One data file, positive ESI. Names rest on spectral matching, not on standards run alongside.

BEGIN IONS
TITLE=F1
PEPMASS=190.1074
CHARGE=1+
84.0806 100 C5H10N+
85.0839 62
60.0806 59 C3H10N+
85.0282 50 C4H5O2+
56.0493 47 C3H6N+
70.0649 27 C4H8N+
72.0805 26 C4H10N+
144.1020 26 C7H14NO2+
58.0650 22 C3H8N+
84.0442 21 C4H6NO+
55.0541 20 C4H7+
73.0839 19
127.0946 15
71.0682 15
98.0599 15 C5H8NO+
57.0333 14 C3H5O+
126.0912 14 C7H12NO+
98.0963 13 C6H12N+
126.0548 13 C6H8NO2+
112.0756 13 C6H10NO+
86.0599 11 C4H8NO+
60.0442 11 C2H6NO+
80.0493 10 C5H6N+
67.0540 10 C5H7+
59.0728 10
130.0862 9 C6H12NO2+
113.0789 8
82.0649 8 C5H8N+
102.0912 8 C5H12NO+
190.1072 8 precursor
74.0598 6 C3H8NO+
144.0655 6 C6H10NO3+
130.0499 6 C5H8NO3+
55.0177 6 C3H3O+
102.0547 5 C4H8NO2+
100.0755 5 C5H10NO+
END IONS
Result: The ion is C8H16NO4+. Confidence 0.99. Observed at 0.9 min.

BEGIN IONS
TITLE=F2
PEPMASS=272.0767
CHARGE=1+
138.0550 100 C7H8NO2+
81.0333 45 C5H5O+
56.0494 22 C3H6N+
100.0392 12 C4H6NO2+
126.0549 11 C6H8NO2+
180.0658 10 C9H10NO3+
127.0390 10 C6H7O3+
152.0708 10 C8H10NO2+
98.0600 9 C5H8NO+
70.0650 8 C4H8N+
130.0500 8 C5H8NO3+
110.0600 7 C6H8NO+
109.0284 7 C6H5O2+
144.0657 6 C6H10NO3+
101.0708 6
84.0442 6 C4H6NO+
99.0440 4 C5H7O2+
96.0441 4
67.0541 4
116.0706 3
101.0232 3
END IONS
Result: The ion is C11H14NO7+. Confidence 1.00. Observed at 0.9 min.
Chance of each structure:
  2-succinylamino-6-oxoheptanedioic acid, O=C(O)CCC(=O)NC(CCCC(=O)C(=O)O)C(=O)O as [M+H-H2O]+: 0.25
  2-(2,5-dioxopyrrolidin-1-yl)-6-oxoheptanedioic acid, O=C(O)C(=O)CCCC(C(=O)O)N1C(=O)CCC1=O as [M+H]+: 0.10
  something else: 0.65

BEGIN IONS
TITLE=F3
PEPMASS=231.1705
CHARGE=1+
70.0649 100 C4H8N+
100.0756 63 C5H10NO+
116.0705 58 C5H10NO2+
101.0790 45
88.0391 29 C3H6NO2+
115.0865 23 C5H11N2O+
158.0812 17 C7H12NO3+
114.0913 12 C6H12NO+
72.0806 11 C4H10N+
196.0608 10
125.0709 10 C6H9N2O+
71.0490 8 C4H7O+
157.0972 7 C7H13N2O2+
57.0446 6 C2H5N2+
171.0767 6
74.0711 5
84.0806 4 C5H10N+
112.0756 4 C6H10NO+
60.0442 4
115.0949 4
56.0494 4
189.1349 3
END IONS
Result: Ion C11H23N2O3+, likely [M+H]+ of C11H22N2O3; structure open. Confidence 0.95. Observed at 1.1 min.

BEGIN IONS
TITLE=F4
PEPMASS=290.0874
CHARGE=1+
126.0547 100 C6H8NO2+
138.0548 98 C7H8NO2+
144.0654 70 C6H10NO3+
172.0605 69 C7H10NO4+
98.0598 53 C5H8NO+
101.0230 50 C4H5O3+
81.0332 49 C5H5O+
127.0387 26 C6H7O3+
80.0492 23 C5H6N+
180.0655 17 C9H10NO3+
73.0281 14 C3H5O2+
100.0390 13 C4H6NO2+
108.0441 11 C6H6NO+
152.0705 10 C8H10NO2+
109.0281 8 C6H5O2+
70.0648 7 C4H8N+
72.0805 7 C4H10N+
86.0961 6 C5H12N+
82.0648 6 C5H8N+
84.0441 5 C4H6NO+
110.0599 5 C6H8NO+
99.0438 4 C5H7O2+
208.0607 4
114.0546 4
226.0714 4
END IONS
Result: Ion C11H16NO8+, likely [M+H]+ of C11H15NO8; structure open. Confidence 0.84. Observed at 0.9 min.
Chance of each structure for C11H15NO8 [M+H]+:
  2-succinylamino-6-oxoheptanedioic acid, O=C(O)CCC(=O)NC(CCCC(=O)C(=O)O)C(=O)O: 0.48
  something else: 0.52

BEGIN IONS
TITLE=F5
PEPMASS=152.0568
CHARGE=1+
152.0568 100 precursor
110.0348 52 C4H4N3O+
128.0454 23
135.0302 17 C5H3N4O+
110.0599 9
109.0508 8 C4H5N4+
55.0289 8 C2H3N2+
134.0461 5 C5H4N5+
128.9866 5
134.0597 4
82.0647 4
69.9499 3
71.9292 3
136.0148 3
72.9369 3
107.9507 3
124.0756 3
107.0353 2 C4H3N4+
114.9706 2
80.0496 2
83.0490 2
82.0399 2 C3H4N3+
80.0245 2 C3H2N3+
55.9342 2
106.0650 2
90.9477 2
79.0540 2
65.0384 2
67.0539 2
107.0489 2
END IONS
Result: The ion is C5H6N5O+. Confidence 1.00. Observed at 1.1 min.

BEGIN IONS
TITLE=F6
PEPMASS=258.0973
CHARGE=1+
152.0706 100 C8H10NO2+
100.0755 97 C5H10NO+
126.0912 88 C7H12NO+
70.0648 71 C4H8N+
124.0756 33 C7H10NO+
79.0540 27 C6H7+
135.0440 27 C8H7O2+
81.0696 25 C6H9+
198.0764 22 C9H12NO4+
107.0489 19 C7H7O+
154.0863 18 C8H12NO2+
98.0962 14 C6H12N+
99.0803 14 C6H11O+
84.0441 13 C4H6NO+
170.0814 12 C8H12NO3+
109.0646 12 C7H9O+
180.0658 11 C9H10NO3+
74.0597 11 C3H8NO+
137.0596 11 C8H9O2+
96.0805 9 C6H10N+
82.0649 8 C5H8N+
125.0594 8 C7H9O2+
112.0756 7 C6H10NO+
60.0442 7 C2H6NO+
95.0489 7 C6H7O+
108.0806 7 C7H10N+
142.0863 6 C7H12NO2+
181.0497 6 C9H9O4+
56.0494 6 C3H6N+
144.1021 5 C7H14NO2+
84.0805 5 C5H10N+
55.0540 5 C4H7+
128.0703 5 C6H10NO2+
91.0539 5 C7H7+
184.0970 5 C9H14NO3+
216.0873 4 C9H14NO5+
END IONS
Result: The ion is C11H16NO6+. Confidence 0.99. Observed at 0.9 min.

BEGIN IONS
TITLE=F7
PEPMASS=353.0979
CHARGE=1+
307.0930 100 C14H15N2O6+
177.0662 82 C9H9N2O2+
261.0873 80 C13H13N2O4+
223.0719 47 C10H11N2O4+
178.0500 46 C9H8NO3+
134.0448 33 C4H8NO4+
85.0281 30 C4H5O2+
353.0977 30 precursor
176.0584 28 C9H8N2O2+•
178.0738 25 C9H10N2O2+•
84.0442 23 C4H6NO+
134.0596 22 C8H8NO+
215.0821 21 C12H11N2O2+
255.0976 18 C11H15N2O5+
237.0878 18
171.0762 17 C7H11N2O3+
88.0388 17 C3H6NO2+
149.0709 16 C8H9N2O+
132.0441 15 C8H6NO+
209.0923 15 C10H13N2O3+
150.0548 13 C8H8NO2+
233.0914 13 C12H13N2O3+
74.0235 13 C2H4NO2+
116.0340 13 C4H6NO3+
122.0598 12 C7H8NO+
148.0631 11 C8H8N2O+•
224.0566 11
289.0839 11
279.0974 10 C13H15N2O5+
191.0816 10 C10H11N2O2+
162.0552 10 C9H8NO2+
154.0499 9 C7H8NO3+
126.0551 8 C6H8NO2+
166.0505 7 C8H8NO3+
84.0804 7 C5H10N+
96.0444 7 C5H6NO+
END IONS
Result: The ion is C15H17N2O8+. Confidence 0.92. Observed at 0.9 min.

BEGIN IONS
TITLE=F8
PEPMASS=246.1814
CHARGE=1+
84.0805 100 C5H10N+
72.0805 20 C4H10N+
130.0498 13 C5H8NO3+
84.0442 9 C4H6NO+
70.0649 7 C4H8N+
86.0962 7 C5H12N+
147.0764 6 C5H11N2O3+
129.1021 6 C6H13N2O+
147.1127 4 C6H15N2O2+
130.0861 4
112.0756 4
55.0541 3
END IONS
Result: The ion is C11H24N3O3+. May be an in-source fragment. Confidence 1.00. Observed at 1.1 min.

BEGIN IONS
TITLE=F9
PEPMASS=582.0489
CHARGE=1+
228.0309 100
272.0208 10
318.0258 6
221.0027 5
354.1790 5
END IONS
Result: No annotation. Observed at 1.0 min.

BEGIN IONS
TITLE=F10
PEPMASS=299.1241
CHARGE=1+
169.0974 100 C8H13N2O2+
299.1246 40 precursor
85.0283 21 C4H5O2+
123.0917 12 C7H11N2+
97.0760 8 C5H9N2+
57.0334 3
134.0601 3
70.0650 3
209.0923 3
END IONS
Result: The ion is C13H19N2O6+. Class: Carboxylic acids and derivatives. Confidence 1.00. Observed at 0.9 min.

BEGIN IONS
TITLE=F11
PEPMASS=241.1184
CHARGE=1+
241.1183 100 precursor
169.0972 42 C8H13N2O2+
123.0916 33 C7H11N2+
195.1127 32 C10H15N2O2+
168.0894 11 C8H12N2O2+•
97.0759 11 C5H9N2+
122.0838 7 C7H10N2+•
149.1074 5 C9H13N2+
95.0603 4 C5H7N2+
96.0807 4 C6H10N+
70.0650 3 C4H8N+
124.0994 3
109.0759 3 C6H9N2+
155.0813 3 C7H11N2O2+
151.1230 3 C9H15N2+
181.0974 2 C9H13N2O2+
167.0815 2 C8H11N2O2+
153.0659 2
82.0650 2
96.0682 2
55.0542 1
98.0963 1
84.0807 1
END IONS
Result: The ion is C11H17N2O4+. Confidence 0.99. Observed at 0.9 min.

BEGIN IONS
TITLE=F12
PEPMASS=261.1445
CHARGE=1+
86.0961 100 C5H12N+
56.0493 14
84.0442 11 C4H6NO+
148.0604 11 C5H10NO4+
130.0498 8 C5H8NO3+
101.0707 5
120.0806 4
102.0547 4 C4H8NO2+
183.0766 4
END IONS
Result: Tentative: Leu-Glu (C11H20N2O5, [M+H]+), CC(C)CC(N)C(=O)NC(CCC(=O)O)C(=O)O, or a close isomer. The isomer Isoleucylglutamate (CCC(C)C(N)C(=O)NC(CCC(=O)O)C(=O)O) fits about as well. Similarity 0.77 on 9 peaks. Observed at 0.9 min.

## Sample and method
Sample origin: Amycolatopsis japonicum
Instrument: Orbitrap ID-X
Study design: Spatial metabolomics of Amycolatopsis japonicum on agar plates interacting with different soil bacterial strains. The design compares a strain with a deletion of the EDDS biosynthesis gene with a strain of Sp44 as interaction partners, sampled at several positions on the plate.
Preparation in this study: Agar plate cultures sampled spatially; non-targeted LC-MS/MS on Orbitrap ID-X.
Genotype: EDDS gene deletion mutant
Setting: agar plate
Data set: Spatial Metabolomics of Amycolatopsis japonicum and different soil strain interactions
